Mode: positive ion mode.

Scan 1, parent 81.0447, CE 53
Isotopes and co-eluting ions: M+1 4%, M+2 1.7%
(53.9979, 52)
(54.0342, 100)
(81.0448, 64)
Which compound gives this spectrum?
The ion is C4H5N2+. It comes off at 274 s.
Candidates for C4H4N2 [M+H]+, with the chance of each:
Pyrimidine, c1cncnc1: 14%
Pyrazine, c1cnccn1: 8%
Pyridazine, c1ccnnc1: 3%
something else: 75%
Peaks:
81.0448 = C4H5N2+ (precursor)
54.0342 = C3H4N+

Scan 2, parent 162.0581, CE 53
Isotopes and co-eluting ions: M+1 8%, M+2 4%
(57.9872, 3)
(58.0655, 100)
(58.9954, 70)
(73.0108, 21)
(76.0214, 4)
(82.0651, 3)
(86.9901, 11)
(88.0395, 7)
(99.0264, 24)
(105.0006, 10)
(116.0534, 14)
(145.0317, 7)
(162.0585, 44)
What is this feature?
Ion C6H12NO2S+, likely [M+H]+ of C6H11NO2S; structure open. Class: Carboxylic acids and derivatives. It comes off at 275 s.
Candidates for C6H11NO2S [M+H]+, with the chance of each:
CC1(C)NC(C(=O)O)CS1: 29%
2-ethyl-1,3-thiazolidine-4-carboxylic acid, CCC1NC(C(=O)O)CS1: 24%
6-methylthiomorpholine-3-carboxylic acid, CC1CNC(C(=O)O)CS1: 4%
something else: 43%
Peaks:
162.0585 = C6H12NO2S+ (precursor)
145.0317 = C6H9O2S+
116.0534 = C5H10NS+
105.0006 = C3H5O2S+
99.0264 = C5H7S+
88.0395 = C3H6NO2+
86.9901 = C3H3OS+
76.0214 = C2H6NS+
73.0108 = C3H5S+
58.9954 = C2H3S+
58.0655 = C3H8N+

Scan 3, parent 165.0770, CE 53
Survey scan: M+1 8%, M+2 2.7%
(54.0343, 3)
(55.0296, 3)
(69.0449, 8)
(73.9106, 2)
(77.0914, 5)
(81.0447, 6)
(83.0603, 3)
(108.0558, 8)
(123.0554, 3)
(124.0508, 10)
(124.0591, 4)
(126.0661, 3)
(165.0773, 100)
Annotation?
The ion is C7H9N4O+. It comes off at 294 s.
Peaks:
165.0773 = C7H9N4O+ (precursor)
126.0661 = C5H8N3O+
124.0508 = C5H6N3O+
123.0554 = C6H7N2O+
108.0558 = C5H6N3+
83.0603 = C4H7N2+
81.0447 = C4H5N2+
69.0449 = C3H5N2+
55.0296 = C2H3N2+
54.0343 = C3H4N+

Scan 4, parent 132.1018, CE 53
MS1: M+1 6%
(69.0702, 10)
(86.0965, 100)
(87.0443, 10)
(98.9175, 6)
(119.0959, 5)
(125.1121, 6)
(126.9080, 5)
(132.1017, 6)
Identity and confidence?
Ion C6H14NO2+, likely [M+H]+ of C6H13NO2; structure open. Class: Carboxylic acids and derivatives. It comes off at 258 s.
Candidates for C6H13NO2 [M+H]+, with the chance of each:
Leucine, CC(C)CC(N)C(=O)O: 27%
Isoleucine, CCC(C)C(N)C(=O)O: 7%
Norleucine, CCCCC(N)C(=O)O: 3%
something else: 63%
Peaks:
132.1017 = C6H14NO2+ (precursor)
87.0443 = C4H7O2+
86.0965 = C5H12N+
69.0702 = C5H9+

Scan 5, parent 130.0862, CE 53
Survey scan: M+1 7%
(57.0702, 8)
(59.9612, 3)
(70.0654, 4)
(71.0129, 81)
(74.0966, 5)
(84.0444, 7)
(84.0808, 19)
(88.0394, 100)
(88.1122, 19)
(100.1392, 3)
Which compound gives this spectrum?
Ion C6H12NO2+, likely [M+H]+ of C6H11NO2; structure open. It comes off at 262 s.
Candidates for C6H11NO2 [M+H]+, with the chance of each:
CC(C)NC(=O)C=CO (in silico): 9%
3-propoxyprop-2-enamide, CCCOC=CC(N)=O: 3%
3-hydroxy-N-propylprop-2-enamide, CCCNC(=O)C=CO: 3%
something else: 85%
Peaks:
88.0394 = C3H6NO2+
84.0808 = C5H10N+
84.0444 = C4H6NO+
74.0966 = C4H12N+
71.0129 = C3H3O2+
70.0654 = C4H8N+
57.0702 = C4H9+

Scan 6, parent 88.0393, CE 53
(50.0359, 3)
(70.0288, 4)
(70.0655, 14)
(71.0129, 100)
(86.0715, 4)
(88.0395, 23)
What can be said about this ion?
The ion is C3H6NO2+. It comes off at 282 s.
Peaks:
88.0395 = C3H6NO2+ (precursor)
71.0129 = C3H3O2+
70.0288 = C3H4NO+

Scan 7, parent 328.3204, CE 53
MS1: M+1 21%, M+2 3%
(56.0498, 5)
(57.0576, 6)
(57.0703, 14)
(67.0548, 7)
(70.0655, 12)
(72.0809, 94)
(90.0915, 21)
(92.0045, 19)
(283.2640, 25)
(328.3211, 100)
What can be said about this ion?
Ion C20H42NO2+, likely [M+H]+ of C20H41NO2; structure open. Class: Fatty Acyls. It comes off at 259 s.
Candidates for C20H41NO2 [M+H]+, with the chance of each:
2-(dimethylamino)ethyl hexadecanoate, CCCCCCCCCCCCCCCC(=O)OCCN(C)C: 16%
1-(dimethylamino)ethyl hexadecanoate, CCCCCCCCCCCCCCCC(=O)OC(C)N(C)C: 9%
something else: 75%
Peaks:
328.3211 = C20H42NO2+ (precursor)
283.2640 = C18H35O2+
90.0915 = C4H12NO+
72.0809 = C4H10N+
70.0655 = C4H8N+
67.0548 = C5H7+
57.0703 = C4H9+
56.0498 = C3H6N+

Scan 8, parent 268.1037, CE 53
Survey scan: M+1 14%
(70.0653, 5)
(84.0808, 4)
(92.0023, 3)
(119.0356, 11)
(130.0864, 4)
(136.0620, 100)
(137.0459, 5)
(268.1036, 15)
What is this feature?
[M+H]+, C10H13N5O4, Nc1ncnc2c1ncn2C1OC(CO)C(O)C1O, Adenosine [level 2]. Belongs to Nucleosides, nucleotides, and analogues / Purine nucleosides. It comes off at 252 s.
Peaks:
268.1036 = C10H14N5O4+ (precursor)
137.0459 = C5H5N4O+
136.0620 = C5H6N5+ protonated adenine
119.0356 = C5H3N4+

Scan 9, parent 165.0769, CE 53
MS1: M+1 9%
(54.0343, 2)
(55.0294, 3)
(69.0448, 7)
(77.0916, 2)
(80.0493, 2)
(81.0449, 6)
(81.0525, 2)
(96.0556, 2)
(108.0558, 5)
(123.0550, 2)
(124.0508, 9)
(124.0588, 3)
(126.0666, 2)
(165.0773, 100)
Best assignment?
The ion is C7H9N4O+. It comes off at 272 s.
Peaks:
165.0773 = C7H9N4O+ (precursor)
126.0666 = C5H8N3O+
124.0508 = C5H6N3O+
123.0550 = C6H7N2O+
108.0558 = C5H6N3+
96.0556 = C4H6N3+
81.0449 = C4H5N2+
80.0493 = C5H6N+
69.0448 = C3H5N2+
55.0294 = C2H3N2+
54.0343 = C3H4N+

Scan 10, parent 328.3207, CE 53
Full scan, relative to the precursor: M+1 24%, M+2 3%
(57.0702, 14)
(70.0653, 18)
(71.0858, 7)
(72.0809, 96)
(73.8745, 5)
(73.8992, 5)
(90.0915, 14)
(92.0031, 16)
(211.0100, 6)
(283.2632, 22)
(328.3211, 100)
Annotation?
Ion C20H42NO2+, likely [M+H]+ of C20H41NO2; structure open. Class: Fatty Acyls. It comes off at 292 s.
Candidates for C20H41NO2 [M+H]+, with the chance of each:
2-(dimethylamino)ethyl hexadecanoate, CCCCCCCCCCCCCCCC(=O)OCCN(C)C: 16%
1-(dimethylamino)ethyl hexadecanoate, CCCCCCCCCCCCCCCC(=O)OC(C)N(C)C: 9%
something else: 75%
Peaks:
328.3211 = C20H42NO2+ (precursor)
283.2632 = C18H35O2+
90.0915 = C4H12NO+
72.0809 = C4H10N+
71.0858 = C5H11+
70.0653 = C4H8N+
57.0702 = C4H9+

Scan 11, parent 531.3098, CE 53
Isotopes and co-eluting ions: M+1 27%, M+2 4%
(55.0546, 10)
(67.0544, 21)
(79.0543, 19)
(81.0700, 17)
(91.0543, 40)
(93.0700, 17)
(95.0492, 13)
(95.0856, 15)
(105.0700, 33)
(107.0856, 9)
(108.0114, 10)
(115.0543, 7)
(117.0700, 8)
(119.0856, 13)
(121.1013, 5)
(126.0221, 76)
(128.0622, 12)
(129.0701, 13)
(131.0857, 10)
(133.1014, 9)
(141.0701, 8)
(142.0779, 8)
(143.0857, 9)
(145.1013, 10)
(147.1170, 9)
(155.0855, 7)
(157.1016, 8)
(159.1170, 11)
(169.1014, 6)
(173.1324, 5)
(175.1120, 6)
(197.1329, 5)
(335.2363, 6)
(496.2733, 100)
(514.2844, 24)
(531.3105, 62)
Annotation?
Level 4: C26H43NO7S | [M+NH4]+. It comes off at 268 s.
Peaks:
531.3105 = C26H47N2O7S+ (precursor)
514.2844 = C26H44NO7S+
496.2733 = C26H42NO6S+
335.2363 = C16H35N2O3S+
197.1329 = C15H17+
175.1120 = C12H15O+
173.1324 = C13H17+
169.1014 = C13H13+
159.1170 = C12H15+
157.1016 = C12H13+
155.0855 = C12H11+
147.1170 = C11H15+
145.1013 = C11H13+
143.0857 = C11H11+
141.0701 = C11H9+
133.1014 = C10H13+
131.0857 = C10H11+
129.0701 = C10H9+
128.0622 = C10H8+•
126.0221 = C2H8NO3S+
121.1013 = C9H13+
119.0856 = C9H11+
117.0700 = C9H9+
115.0543 = C9H7+
108.0114 = C2H6NO2S+
107.0856 = C8H11+
105.0700 = C8H9+
95.0856 = C7H11+
95.0492 = C6H7O+
93.0700 = C7H9+
91.0543 = C7H7+
81.0700 = C6H9+
79.0543 = C6H7+
67.0544 = C5H7+
55.0546 = C4H7+

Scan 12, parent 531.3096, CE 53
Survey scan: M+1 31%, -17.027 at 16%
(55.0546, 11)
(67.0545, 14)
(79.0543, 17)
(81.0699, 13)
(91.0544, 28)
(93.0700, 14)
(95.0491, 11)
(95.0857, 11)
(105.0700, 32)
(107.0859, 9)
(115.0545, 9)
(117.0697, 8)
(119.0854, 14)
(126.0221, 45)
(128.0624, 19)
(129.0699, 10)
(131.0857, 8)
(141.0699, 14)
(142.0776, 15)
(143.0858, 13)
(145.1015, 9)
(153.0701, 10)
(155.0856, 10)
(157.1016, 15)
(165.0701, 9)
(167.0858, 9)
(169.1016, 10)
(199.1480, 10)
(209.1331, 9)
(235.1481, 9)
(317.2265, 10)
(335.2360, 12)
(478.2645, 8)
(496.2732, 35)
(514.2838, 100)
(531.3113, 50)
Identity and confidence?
Tentative composition C26H47N2O7S+. Another ion of the same compound would help confirm this. It comes off at 291 s.
Peaks:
531.3113 = C26H47N2O7S+ (precursor)
514.2838 = C26H44NO7S+
496.2732 = C26H42NO6S+
335.2360 = C16H35N2O3S+
199.1480 = C15H19+
169.1016 = C13H13+
157.1016 = C12H13+
155.0856 = C12H11+
145.1015 = C11H13+
143.0858 = C11H11+
142.0776 = C11H10+•
141.0699 = C11H9+
131.0857 = C10H11+
129.0699 = C10H9+
128.0624 = C10H8+•
126.0221 = C2H8NO3S+
119.0854 = C9H11+
117.0697 = C9H9+
115.0545 = C9H7+
107.0859 = C8H11+
105.0700 = C8H9+
95.0857 = C7H11+
95.0491 = C6H7O+
93.0700 = C7H9+
91.0544 = C7H7+
81.0699 = C6H9+
79.0543 = C6H7+
67.0545 = C5H7+
55.0546 = C4H7+

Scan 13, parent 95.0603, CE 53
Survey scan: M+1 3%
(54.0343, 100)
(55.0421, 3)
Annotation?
The ion is C5H7N2+. It comes off at 275 s.
Peaks:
54.0343 = C3H4N+

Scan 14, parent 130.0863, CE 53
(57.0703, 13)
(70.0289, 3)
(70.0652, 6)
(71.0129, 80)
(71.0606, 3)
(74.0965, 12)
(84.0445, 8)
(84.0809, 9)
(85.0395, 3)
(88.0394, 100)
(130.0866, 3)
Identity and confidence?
Ion C6H12NO2+, likely [M+H]+ of C6H11NO2; structure open. It comes off at 284 s.
Candidates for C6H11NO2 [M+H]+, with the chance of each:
CC(C)NC(=O)C=CO (in silico): 9%
3-propoxyprop-2-enamide, CCCOC=CC(N)=O: 3%
3-hydroxy-N-propylprop-2-enamide, CCCNC(=O)C=CO: 3%
something else: 85%
Peaks:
130.0866 = C6H12NO2+ (precursor)
88.0394 = C3H6NO2+
84.0809 = C5H10N+
84.0445 = C4H6NO+
74.0965 = C4H12N+
71.0129 = C3H3O2+
70.0652 = C4H8N+
57.0703 = C4H9+

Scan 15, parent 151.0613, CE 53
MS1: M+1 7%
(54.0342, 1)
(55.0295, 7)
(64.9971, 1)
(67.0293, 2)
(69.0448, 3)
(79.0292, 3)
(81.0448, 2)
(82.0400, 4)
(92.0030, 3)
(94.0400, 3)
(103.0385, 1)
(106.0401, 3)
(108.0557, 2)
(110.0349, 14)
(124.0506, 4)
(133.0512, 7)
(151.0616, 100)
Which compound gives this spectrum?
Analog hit: Hypoxanthine | O=c1[nH]cnc2[nH]cnc12 | [M+H]+ | delta +14.0157 | +CH2. Ion C6H7N4O+, neutral C6H6N4O. Treat the relationship as a lead only. It comes off at 278 s.
Peaks:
151.0616 = C6H7N4O+ (precursor)
133.0512 = C6H5N4+
124.0506 = C5H6N3O+
110.0349 = C4H4N3O+
108.0557 = C5H6N3+
106.0401 = C5H4N3+
94.0400 = C4H4N3+
82.0400 = C3H4N3+
81.0448 = C4H5N2+
79.0292 = C4H3N2+
69.0448 = C3H5N2+
67.0293 = C3H3N2+
55.0295 = C2H3N2+
54.0342 = C3H4N+

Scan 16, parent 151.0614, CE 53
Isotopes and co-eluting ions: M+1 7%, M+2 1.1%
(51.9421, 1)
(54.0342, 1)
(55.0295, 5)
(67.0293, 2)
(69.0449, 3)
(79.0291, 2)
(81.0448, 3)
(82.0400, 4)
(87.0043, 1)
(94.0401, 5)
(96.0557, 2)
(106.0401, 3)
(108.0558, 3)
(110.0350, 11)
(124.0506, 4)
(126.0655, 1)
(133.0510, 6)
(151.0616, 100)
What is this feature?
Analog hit: Hypoxanthine | O=c1[nH]cnc2[nH]cnc12 | [M+H]+ | delta +14.0157 | +CH2. Ion C6H7N4O+, neutral C6H6N4O. Treat the relationship as a lead only. It comes off at 255 s.
Peaks:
151.0616 = C6H7N4O+ (precursor)
133.0510 = C6H5N4+
124.0506 = C5H6N3O+
110.0350 = C4H4N3O+
108.0558 = C5H6N3+
106.0401 = C5H4N3+
96.0557 = C4H6N3+
94.0401 = C4H4N3+
82.0400 = C3H4N3+
81.0448 = C4H5N2+
79.0291 = C4H3N2+
69.0449 = C3H5N2+
67.0293 = C3H3N2+
55.0295 = C2H3N2+
54.0342 = C3H4N+

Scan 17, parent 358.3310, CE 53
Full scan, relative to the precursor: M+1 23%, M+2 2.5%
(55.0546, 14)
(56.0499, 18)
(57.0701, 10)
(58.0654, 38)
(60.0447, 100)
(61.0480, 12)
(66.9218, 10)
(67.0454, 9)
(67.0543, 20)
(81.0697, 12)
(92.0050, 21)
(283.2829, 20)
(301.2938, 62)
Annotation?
The ion is C21H44NO3+. It comes off at 285 s.
Peaks:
81.0697 = C6H9+
67.0543 = C5H7+
60.0447 = C2H6NO+
58.0654 = C3H8N+
57.0701 = C4H9+
56.0499 = C3H6N+
55.0546 = C4H7+

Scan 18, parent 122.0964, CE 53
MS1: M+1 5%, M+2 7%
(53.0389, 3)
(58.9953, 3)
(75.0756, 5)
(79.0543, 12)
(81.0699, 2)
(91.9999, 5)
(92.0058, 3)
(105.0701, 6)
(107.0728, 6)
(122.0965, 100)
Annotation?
Ion C8H12N+, likely [M+H]+ of C8H11N; structure open. It comes off at 262 s.
Candidates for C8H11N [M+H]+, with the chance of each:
2,4,6-Trimethylpyridine, Cc1cc(C)nc(C)c1: 35%
3,5-Xylidine, Cc1cc(C)cc(N)c1: 4%
2,3,6-trimethylpyridine, Cc1ccc(C)c(C)n1: 3%
something else: 58%
Peaks:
122.0965 = C8H12N+ (precursor)
107.0728 = C7H9N+•
105.0701 = C8H9+
81.0699 = C6H9+
79.0543 = C6H7+
53.0389 = C4H5+

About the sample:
Source: Mus musculus
Mass spectrometer: Thermo Q Exactive Orbitrap
Preparation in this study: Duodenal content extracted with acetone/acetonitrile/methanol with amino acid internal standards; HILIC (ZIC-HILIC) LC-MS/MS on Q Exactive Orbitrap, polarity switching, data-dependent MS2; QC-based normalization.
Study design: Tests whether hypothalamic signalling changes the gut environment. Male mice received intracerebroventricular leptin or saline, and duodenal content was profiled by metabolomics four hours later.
Run details: time: 4 h after injection; material: duodenum intestinal content; treatment: intracerebroventricular leptin; dose: 3 µg per mouse
Data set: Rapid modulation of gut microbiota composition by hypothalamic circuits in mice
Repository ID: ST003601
